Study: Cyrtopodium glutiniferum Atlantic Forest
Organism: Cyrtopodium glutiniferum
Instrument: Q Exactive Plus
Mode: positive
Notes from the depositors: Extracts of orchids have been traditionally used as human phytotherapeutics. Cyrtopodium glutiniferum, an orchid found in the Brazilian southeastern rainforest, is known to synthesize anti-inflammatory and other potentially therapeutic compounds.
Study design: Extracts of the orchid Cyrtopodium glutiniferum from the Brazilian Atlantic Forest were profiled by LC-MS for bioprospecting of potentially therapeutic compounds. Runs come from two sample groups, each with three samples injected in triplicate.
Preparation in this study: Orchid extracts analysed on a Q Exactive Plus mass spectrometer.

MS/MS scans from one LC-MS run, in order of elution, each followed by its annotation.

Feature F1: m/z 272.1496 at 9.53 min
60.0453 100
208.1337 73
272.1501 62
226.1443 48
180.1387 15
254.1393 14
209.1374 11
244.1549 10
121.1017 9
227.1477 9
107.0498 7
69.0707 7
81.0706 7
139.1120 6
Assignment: Ion formula C13H22NO5+; adduct and structure open. Confidence 0.99.
Peaks: 272.1501 C13H22NO5+ precursor | 254.1393 C13H20NO4+ (loss of H2O) | 244.1549 C12H22NO4+ (loss of CO) | 226.1443 C12H20NO3+ (loss of CH2O2) | 208.1337 C12H18NO2+ (loss of CH2O2 + H2O) | 180.1387 C11H18NO+ (loss of C2H4O4) | 139.1120 C9H15O+ (loss of C4H7NO4) | 121.1017 C9H13+ (loss of C4H9NO5) | 107.0498 C7H7O+ (loss of C6H15NO4) | 81.0706 C6H9+ (loss of C7H13NO5) | 69.0707 C5H9+ | 60.0453 C2H6NO+

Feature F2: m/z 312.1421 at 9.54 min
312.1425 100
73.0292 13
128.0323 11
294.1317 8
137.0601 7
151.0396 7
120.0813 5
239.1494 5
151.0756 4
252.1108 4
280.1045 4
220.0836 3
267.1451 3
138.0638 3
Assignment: C13H23NNaO6+; most likely C13H23NO6 as [M+Na]+. No structure assigned. Confidence 0.95.
Peaks: 312.1425 C13H23NNaO6+ precursor | 294.1317 C13H21NNaO5+ (loss of H2O) | 220.0836 C8H14NO6+ (loss of C5H9Na) | 151.0756 C9H11O2+ (loss of C4H12NNaO4) | 151.0396 C8H7O3+ (loss of C5H16NNaO3) | 137.0601 C8H9O2+ (loss of C5H14NNaO4) | 128.0323 C3H7NNaO3+ (loss of C10H16O3) | 120.0813 C8H10N+ (loss of C5H13NaO6) | 73.0292 C3H5O2+
Candidates for C13H23NO6 [M+Na]+, with the chance of each: O=C(O)CCCCCCCCC(=O)NC(CO)C(=O)O (in silico): 0.18 | other: 0.82

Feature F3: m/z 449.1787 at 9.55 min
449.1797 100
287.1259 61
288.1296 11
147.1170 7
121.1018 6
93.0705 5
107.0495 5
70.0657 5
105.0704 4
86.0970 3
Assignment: C21H30NaO9+; most likely C21H30O9 as [M+Na]+. No structure assigned. Confidence 0.97.
Peaks: 449.1797 C21H30NaO9+ precursor | 287.1259 C15H20NaO4+ (loss of C6H10O5) | 147.1170 C11H15+ | 121.1018 C9H13+ | 107.0495 C7H7O+ | 105.0704 C8H9+ | 93.0705 C7H9+

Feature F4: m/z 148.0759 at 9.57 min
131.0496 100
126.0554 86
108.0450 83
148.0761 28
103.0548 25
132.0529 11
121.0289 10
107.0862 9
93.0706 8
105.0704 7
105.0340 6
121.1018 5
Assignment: Ion formula C9H10NO+; adduct and structure open. Confidence 0.97.
Peaks: 148.0761 C9H10NO+ precursor | 131.0496 C9H7O+ (loss of NH3) | 108.0450 C6H6NO+ (loss of C3H4) | 105.0704 C8H9+ (loss of HNCO) | 105.0340 C7H5O+ (loss of C2H5N) | 103.0548 C8H7+ (loss of CH3NO) | 93.0706 C7H9+ (loss of C2HNO)
Candidates for C9H11NO2 [M+H-H2O]+, with the chance of each: 2-ethoxybenzamide, CCOc1ccccc1C(N)=O: 0.21 | other: 0.79

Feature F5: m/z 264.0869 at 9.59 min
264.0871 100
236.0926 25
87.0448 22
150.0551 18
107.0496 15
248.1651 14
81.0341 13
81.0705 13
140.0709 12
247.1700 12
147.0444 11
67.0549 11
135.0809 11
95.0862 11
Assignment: Ion formula C13H14NO5+; adduct and structure open. Confidence 0.96.
Peaks: 264.0871 C13H14NO5+ precursor | 236.0926 C12H14NO4+ (loss of CO) | 150.0551 C8H8NO2+ (loss of C5H6O3) | 147.0444 C9H7O2+ (loss of C4H7NO3) | 140.0709 C7H10NO2+ (loss of C6H4O3) | 135.0809 C9H11O+ (loss of C4H3NO4) | 107.0496 C7H7O+ (loss of C6H7NO4) | 95.0862 C7H11+ (loss of C6H3NO5) | 87.0448 C4H7O2+ (loss of C9H7NO3) | 81.0705 C6H9+ (loss of C7H5NO5) | 81.0341 C5H5O+ (loss of C8H9NO4) | 67.0549 C5H7+ (loss of C8H7NO5)

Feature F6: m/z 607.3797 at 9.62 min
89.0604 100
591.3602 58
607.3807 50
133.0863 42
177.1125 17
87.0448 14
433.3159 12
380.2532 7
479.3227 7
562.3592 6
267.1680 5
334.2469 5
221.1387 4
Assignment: C28H52N6NaO7+; most likely C28H52N6O7 as [M+Na]+. No structure assigned. Class: Carboxylic acids and derivatives. This ion alone may not settle the call. Confidence 0.92.
Peaks: 607.3807 C28H52N6NaO7+ precursor | 562.3592 C27H49N5NaO6+ (loss of CH3NO) | 479.3227 C23H44N4NaO5+ (loss of C5H8N2O2) | 334.2469 C14H32N5O4+ | 267.1680 C9H23N4O5+ | 87.0448 C4H7O2+

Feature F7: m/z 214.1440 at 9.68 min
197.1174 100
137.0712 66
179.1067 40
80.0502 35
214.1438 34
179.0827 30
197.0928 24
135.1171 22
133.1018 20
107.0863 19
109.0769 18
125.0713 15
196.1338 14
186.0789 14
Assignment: Ion formula C11H20NO3+; adduct and structure open. Confidence 0.99.
Peaks: 214.1438 C11H20NO3+ precursor | 197.1174 C11H17O3+ (loss of NH3) | 196.1338 C11H18NO2+ (loss of H2O) | 179.1067 C11H15O2+ (loss of H2O + NH3) | 135.1171 C10H15+ (loss of CH5NO3) | 133.1018 C10H13+ (loss of CH7NO3) | 107.0863 C8H11+ (loss of C3H9NO3)

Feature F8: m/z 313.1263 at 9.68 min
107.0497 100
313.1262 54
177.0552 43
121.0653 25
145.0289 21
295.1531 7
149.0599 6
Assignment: Ion formula C13H22NaO7+; adduct and structure open. This ion alone may not settle the call. Confidence 0.96.
Peaks: 313.1262 C13H22NaO7+ precursor | 177.0552 C10H9O3+ (loss of C3H13NaO4) | 149.0599 C9H9O2+ (loss of C4H13NaO5) | 145.0289 C9H5O2+ (loss of C4H17NaO5) | 121.0653 C8H9O+ (loss of C5H13NaO6) | 107.0497 C7H7O+

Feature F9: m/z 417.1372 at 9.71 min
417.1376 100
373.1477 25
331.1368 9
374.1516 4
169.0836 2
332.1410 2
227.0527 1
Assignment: C16H26NaO11+; most likely C16H26O11 as [M+Na]+. No structure assigned. Confidence 0.98.
Peaks: 417.1376 C16H26NaO11+ precursor | 373.1477 C15H26NaO9+ (loss of CO2) | 169.0836 C7H14NaO3+

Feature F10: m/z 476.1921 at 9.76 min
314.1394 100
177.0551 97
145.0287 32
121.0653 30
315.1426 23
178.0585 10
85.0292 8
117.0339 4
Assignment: C24H30NO9+; most likely C24H29NO9 as [M+H]+. No structure assigned. Class: Organooxygen compounds. Confidence 0.98.
Peaks: 314.1394 C18H20NO4+ (loss of C6H10O5) | 177.0551 C10H9O3+ | 145.0287 C9H5O2+ | 121.0653 C8H9O+ | 117.0339 C8H5O+ | 85.0292 C4H5O2+
Candidates for C24H29NO9 [M+H]+, with the chance of each: COc1cc(C=CC(=O)NCCc2ccc(O)cc2)ccc1OC1OC(CO)C(O)C(O)C1O: 0.47 | N-feruloyl tyramine-4-O-glucoside, COc1cc(C=CC(=O)NCCc2ccc(OC3OC(CO)C(O)C(O)C3O)cc2)ccc1O: 0.30 | other: 0.23

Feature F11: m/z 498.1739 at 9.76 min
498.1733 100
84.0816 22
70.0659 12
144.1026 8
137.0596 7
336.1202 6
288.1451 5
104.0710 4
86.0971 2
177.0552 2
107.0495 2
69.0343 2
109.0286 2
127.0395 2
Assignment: C24H29NNaO9+; most likely C24H29NO9 as [M+Na]+. No structure assigned. Class: Organooxygen compounds. This ion alone may not settle the call. Confidence 0.93.
Peaks: 498.1733 C24H29NNaO9+ precursor | 336.1202 C15H21NaO7+• | 288.1451 C13H22NO6+ | 177.0552 C10H9O3+ | 144.1026 C7H14NO2+ | 137.0596 C8H9O2+ | 127.0395 C6H7O3+ | 109.0286 C6H5O2+ | 107.0495 C7H7O+ | 104.0710 C4H10NO2+ | 86.0971 C5H12N+ | 84.0816 C5H10N+ | 70.0659 C4H8N+ | 69.0343 C4H5O+

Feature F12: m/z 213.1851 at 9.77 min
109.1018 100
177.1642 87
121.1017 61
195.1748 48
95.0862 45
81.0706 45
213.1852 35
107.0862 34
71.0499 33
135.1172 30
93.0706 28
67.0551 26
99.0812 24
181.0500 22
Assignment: Ion formula C13H25O2+; adduct and structure open. Confidence 1.00.
Peaks: 213.1852 C13H25O2+ precursor | 195.1748 C13H23O+ (loss of H2O) | 177.1642 C13H21+ (loss of 2 H2O) | 135.1172 C10H15+ (loss of C3H10O2) | 109.1018 C8H13+ (loss of C5H12O2) | 107.0862 C8H11+ (loss of C5H14O2) | 99.0812 C6H11O+ (loss of C7H14O) | 95.0862 C7H11+ (loss of C6H14O2) | 93.0706 C7H9+ (loss of C6H16O2) | 81.0706 C6H9+ (loss of C7H16O2) | 71.0499 C4H7O+ (loss of C9H18O) | 67.0551 C5H7+ (loss of C8H18O2)

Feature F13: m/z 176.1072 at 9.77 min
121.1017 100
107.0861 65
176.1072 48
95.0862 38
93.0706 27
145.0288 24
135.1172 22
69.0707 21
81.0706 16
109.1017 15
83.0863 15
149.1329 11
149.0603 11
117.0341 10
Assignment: Ion formula C11H14NO+; adduct and structure open. Confidence 0.98.
Peaks: 176.1072 C11H14NO+ precursor | 121.1017 C9H13+ (loss of C2HNO) | 117.0341 C8H5O+ (loss of C3H9N) | 109.1017 C8H13+ (loss of C3HNO) | 107.0861 C8H11+ (loss of C3H3NO) | 95.0862 C7H11+ (loss of C4H3NO) | 93.0706 C7H9+ (loss of C4H5NO) | 83.0863 C6H11+ (loss of C5H3NO) | 81.0706 C6H9+ (loss of C5H5NO) | 69.0707 C5H9+ (loss of C6H5NO)

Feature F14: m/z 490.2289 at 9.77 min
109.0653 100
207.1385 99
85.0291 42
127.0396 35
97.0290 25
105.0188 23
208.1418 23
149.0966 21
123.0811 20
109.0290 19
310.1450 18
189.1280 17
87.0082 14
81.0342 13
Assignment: C22H36NO11+; most likely C22H32O11 as [M+NH4]+. No structure assigned. Confidence 0.96.
Peaks: 310.1450 C19H20NO3+ (loss of C3H16O8) | 207.1385 C13H19O2+ | 189.1280 C13H17O+ | 149.0966 C10H13O+ | 127.0396 C6H7O3+ | 123.0811 C8H11O+ | 109.0653 C7H9O+ | 109.0290 C6H5O2+ | 105.0188 C3H5O4+ | 97.0290 C5H5O2+ | 87.0082 C3H3O3+ | 85.0291 C4H5O2+ | 81.0342 C5H5O+

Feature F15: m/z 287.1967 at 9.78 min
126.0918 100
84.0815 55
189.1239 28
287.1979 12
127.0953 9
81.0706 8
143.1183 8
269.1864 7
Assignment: Ion formula C14H27N2O4+; adduct and structure open. Class: Carboxylic acids and derivatives. Confidence 1.00.
Peaks: 287.1979 C14H27N2O4+ precursor | 269.1864 C14H25N2O3+ (loss of H2O) | 189.1239 C8H17N2O3+ (loss of C6H10O) | 143.1183 C7H15N2O+ (loss of C7H12O3) | 126.0918 C7H12NO+ (loss of C7H15NO3) | 84.0815 C5H10N+ | 81.0706 C6H9+

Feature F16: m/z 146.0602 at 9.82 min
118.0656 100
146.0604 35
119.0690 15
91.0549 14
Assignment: Ion formula C9H8NO+; adduct and structure open. Confidence 1.00.
Peaks: 146.0604 C9H8NO+ precursor | 118.0656 C8H8N+ (loss of CO) | 91.0549 C7H7+ (loss of C2HNO)

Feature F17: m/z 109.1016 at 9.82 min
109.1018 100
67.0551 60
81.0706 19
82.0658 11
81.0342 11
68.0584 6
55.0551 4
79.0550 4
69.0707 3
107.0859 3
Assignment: Ion formula C8H13+; adduct and structure open. Confidence 1.00.
Peaks: 109.1018 C8H13+ precursor | 81.0706 C6H9+ (loss of C2H4) | 79.0550 C6H7+ (loss of C2H6) | 69.0707 C5H9+ (loss of C3H4) | 67.0551 C5H7+ (loss of C3H6) | 55.0551 C4H7+ (loss of C4H6)

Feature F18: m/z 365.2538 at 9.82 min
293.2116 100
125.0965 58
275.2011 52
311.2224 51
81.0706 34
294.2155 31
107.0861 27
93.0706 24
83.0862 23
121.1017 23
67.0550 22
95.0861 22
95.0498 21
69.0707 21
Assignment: C18H37O7+; most likely C18H36O7 as [M+H]+. No structure assigned. Class: Fatty Acyls. Confidence 0.99.
Peaks: 311.2224 C18H31O4+ (loss of 3 H2O) | 293.2116 C18H29O3+ (loss of H8O4) | 275.2011 C18H27O2+ (loss of H10O5) | 125.0965 C8H13O+ | 121.1017 C9H13+ | 107.0861 C8H11+ | 95.0861 C7H11+ | 95.0498 C6H7O+ | 93.0706 C7H9+ | 83.0862 C6H11+ | 81.0706 C6H9+ | 69.0707 C5H9+ | 67.0550 C5H7+
Candidates for C18H36O7 [M+H]+, with the chance of each: 9,10,12,13,18-pentahydroxyoctadecanoic acid, O=C(O)CCCCCCCC(O)C(O)CC(O)C(O)CCCCCO: 0.10 | other: 0.90

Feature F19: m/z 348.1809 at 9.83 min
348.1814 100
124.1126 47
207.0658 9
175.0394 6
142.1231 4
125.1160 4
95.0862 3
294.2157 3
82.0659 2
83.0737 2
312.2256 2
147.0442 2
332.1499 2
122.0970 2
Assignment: C19H26NO5+; most likely C19H25NO5 as [M+H]+. No structure assigned. Class: Cinnamic acids and derivatives. Confidence 0.98.
Peaks: 348.1814 C19H26NO5+ precursor | 332.1499 C18H22NO5+ (loss of CH4) | 207.0658 C11H11O4+ (loss of C8H15NO) | 175.0394 C10H7O3+ (loss of C9H19NO2) | 147.0442 C9H7O2+ | 142.1231 C8H16NO+ | 124.1126 C8H14N+ | 122.0970 C8H12N+ | 95.0862 C7H11+ | 82.0659 C5H8N+
Candidates for C19H25NO5 [M+H]+, with the chance of each: COc1cc(C=CC(=O)OCC2CCN3CCCC23)cc(OC)c1O (in silico): 0.16 | other: 0.84

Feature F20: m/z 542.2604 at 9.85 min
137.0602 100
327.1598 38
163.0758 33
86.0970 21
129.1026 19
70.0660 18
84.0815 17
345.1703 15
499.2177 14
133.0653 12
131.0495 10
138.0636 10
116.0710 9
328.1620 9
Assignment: Ion formula C26H40NO11+; adduct and structure open. Class: Lignan glycosides. Confidence 1.00.
Peaks: 345.1703 C20H25O5+ (loss of C6H15NO6) | 163.0758 C10H11O2+ | 137.0602 C8H9O2+ | 133.0653 C9H9O+ | 131.0495 C9H7O+

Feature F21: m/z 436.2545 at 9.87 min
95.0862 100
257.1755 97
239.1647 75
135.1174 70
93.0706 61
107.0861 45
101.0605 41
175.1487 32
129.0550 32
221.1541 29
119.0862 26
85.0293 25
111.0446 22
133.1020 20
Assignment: C20H38NO9+; most likely C20H34O9 as [M+NH4]+. No structure assigned. Confidence 0.95.
Peaks: 257.1755 C14H25O4+ (loss of C6H13NO5) | 239.1647 C14H23O3+ (loss of C6H15NO6) | 221.1541 C14H21O2+ | 175.1487 C13H19+ | 135.1174 C10H15+ | 133.1020 C10H13+ | 129.0550 C6H9O3+ | 119.0862 C9H11+ | 111.0446 C6H7O2+ | 107.0861 C8H11+ | 101.0605 C5H9O2+ | 95.0862 C7H11+ | 93.0706 C7H9+ | 85.0293 C4H5O2+

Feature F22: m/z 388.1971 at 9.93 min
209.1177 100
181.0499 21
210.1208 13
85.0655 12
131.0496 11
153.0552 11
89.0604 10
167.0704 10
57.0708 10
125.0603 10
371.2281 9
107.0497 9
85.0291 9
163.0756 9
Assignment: C18H30NO8+; most likely C18H26O8 as [M+NH4]+. No structure assigned. Confidence 0.98.
Peaks: 209.1177 C12H17O3+ (loss of C6H13NO5) | 181.0499 C9H9O4+ | 167.0704 C9H11O3+ | 163.0756 C10H11O2+ | 153.0552 C8H9O3+ | 131.0496 C9H7O+ | 125.0603 C7H9O2+ | 107.0497 C7H7O+ | 89.0604 C4H9O2+ | 85.0655 C5H9O+ | 85.0291 C4H5O2+ | 57.0708 C4H9+

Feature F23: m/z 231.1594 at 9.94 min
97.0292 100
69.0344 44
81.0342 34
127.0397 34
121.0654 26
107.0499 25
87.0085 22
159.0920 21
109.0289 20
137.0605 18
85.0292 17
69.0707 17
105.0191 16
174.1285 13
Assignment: C12H23O4+; most likely C12H22O4 as [M+H]+. No structure assigned. Confidence 0.92.
Peaks: 127.0397 C6H7O3+ (loss of C6H16O) | 121.0654 C8H9O+ (loss of C4H14O3) | 109.0289 C6H5O2+ (loss of C6H18O2) | 107.0499 C7H7O+ (loss of C5H16O3) | 105.0191 C3H5O4+ (loss of C9H18) | 97.0292 C5H5O2+ (loss of C7H18O2) | 87.0085 C3H3O3+ (loss of C9H20O) | 85.0292 C4H5O2+ (loss of C8H18O2) | 81.0342 C5H5O+ (loss of C7H18O3) | 69.0707 C5H9+ (loss of C7H14O4) | 69.0344 C4H5O+ (loss of C8H18O3)

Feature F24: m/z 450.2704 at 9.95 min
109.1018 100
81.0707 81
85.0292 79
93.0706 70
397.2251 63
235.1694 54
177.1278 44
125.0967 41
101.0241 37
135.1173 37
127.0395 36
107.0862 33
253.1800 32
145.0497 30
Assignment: Ion formula C21H40NO9+; adduct and structure open. Confidence 0.94.
Peaks: 397.2251 C21H33O7+ (loss of 2 H2O + NH3) | 177.1278 C12H17O+ | 145.0497 C6H9O4+ | 135.1173 C10H15+ | 127.0395 C6H7O3+ | 125.0967 C8H13O+ | 109.1018 C8H13+ | 107.0862 C8H11+ | 101.0241 C4H5O3+ | 93.0706 C7H9+ | 85.0292 C4H5O2+ | 81.0707 C6H9+

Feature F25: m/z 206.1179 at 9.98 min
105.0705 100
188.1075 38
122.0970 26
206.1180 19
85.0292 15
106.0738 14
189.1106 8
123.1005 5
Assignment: Ion formula C12H16NO2+; adduct and structure open. Confidence 1.00.
Peaks: 206.1180 C12H16NO2+ precursor | 188.1075 C12H14NO+ (loss of H2O) | 122.0970 C8H12N+ (loss of C4H4O2) | 105.0705 C8H9+ (loss of C4H7NO2) | 85.0292 C4H5O2+ (loss of C8H11N)

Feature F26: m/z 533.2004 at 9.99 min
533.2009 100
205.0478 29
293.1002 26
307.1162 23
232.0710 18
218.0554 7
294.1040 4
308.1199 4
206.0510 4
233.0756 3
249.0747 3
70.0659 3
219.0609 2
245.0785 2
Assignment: C25H34NaO11+; most likely C25H34O11 as [M+Na]+. No structure assigned. Confidence 0.99.
Peaks: 533.2009 C25H34NaO11+ precursor | 307.1162 C14H20NaO6+ | 293.1002 C13H18NaO6+ | 249.0747 C11H14NaO5+ | 232.0710 C11H13NaO4+• | 218.0554 C10H11NaO4+• | 205.0478 C9H10NaO4+
Candidates for C25H34O11 [M+Na]+, with the chance of each: COc1cc(C(O)C(CO)Oc2c(OC)cc(C=CCO)cc2OC)cc(OC)c1OC(CO)CO (in silico): 0.14 | other: 0.86

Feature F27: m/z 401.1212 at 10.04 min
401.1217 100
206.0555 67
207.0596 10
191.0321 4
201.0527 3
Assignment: C19H22NaO8+; most likely C19H22O8 as [M+Na]+. No structure assigned. Confidence 0.96.
Peaks: 401.1217 C19H22NaO8+ precursor | 206.0555 C9H11NaO4+• | 201.0527 C10H10NaO3+ | 191.0321 C8H8NaO4+
Candidates for C19H22O8 [M+Na]+, with the chance of each: COc1cc(CO)cc(OC)c1OC(CO)C(O)c1ccc2c(c1)OCO2 (in silico): 0.06 | COc1cc(C(=O)C(CO)Oc2c(OC)cc(CO)cc2OC)ccc1O (in silico): 0.05 | other: 0.89

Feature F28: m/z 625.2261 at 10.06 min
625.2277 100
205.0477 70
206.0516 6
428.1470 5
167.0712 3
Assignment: C31H38NaO12+; most likely C31H38O12 as [M+Na]+. No structure assigned. Confidence 0.95.
Peaks: 625.2277 C31H38NaO12+ precursor | 205.0477 C9H10NaO4+ | 167.0712 C9H11O3+

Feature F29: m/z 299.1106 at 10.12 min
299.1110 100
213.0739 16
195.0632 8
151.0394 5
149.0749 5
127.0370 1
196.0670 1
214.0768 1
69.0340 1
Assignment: C12H20NaO7+; most likely C12H20O7 as [M+Na]+. No structure assigned. Confidence 0.99.
Peaks: 299.1110 C12H20NaO7+ precursor | 213.0739 C8H14NaO5+ (loss of C4H6O2) | 195.0632 C8H12NaO4+ (loss of C4H8O3) | 151.0394 C8H7O3+ (loss of C4H13NaO4) | 127.0370 C4H8NaO3+ (loss of C8H12O4) | 69.0340 C4H5O+
Candidates for C12H20O7 [M+Na]+, with the chance of each: 3R-[3R-(3R-Hydroxybutyryloxy)-butyryloxy)buteric acid, CC(O)CC(=O)OC(C)CC(=O)OC(C)CC(=O)O: 0.37 | other: 0.63

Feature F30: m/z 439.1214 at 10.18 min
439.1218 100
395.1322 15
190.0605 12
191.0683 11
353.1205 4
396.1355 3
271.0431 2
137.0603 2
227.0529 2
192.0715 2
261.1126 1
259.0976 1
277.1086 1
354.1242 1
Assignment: C18H24NaO11+; most likely C18H24O11 as [M+Na]+. No structure assigned. Confidence 0.96.
Peaks: 439.1218 C18H24NaO11+ precursor | 395.1322 C17H24NaO9+ (loss of CO2) | 277.1086 C15H17O5+ (loss of C3H7NaO6) | 271.0431 C9H12NaO8+ (loss of C9H12O3) | 261.1126 C15H17O4+ (loss of C3H7NaO7) | 259.0976 C15H15O4+ (loss of C3H9NaO7) | 227.0529 C8H12NaO6+ | 191.0683 C9H12NaO3+ | 190.0605 C9H11NaO3+• | 137.0603 C8H9O2+
Candidates for C18H24O11 [M+Na]+, with the chance of each: COc1cc(C)cc(OC)c1OC1OC(COC(=O)CC(=O)O)C(O)C(O)C1O (in silico): 0.15 | COc1cc(CCO)ccc1OC1OC(COC(=O)CC(=O)O)C(O)C(O)C1O (in silico): 0.03 | other: 0.82
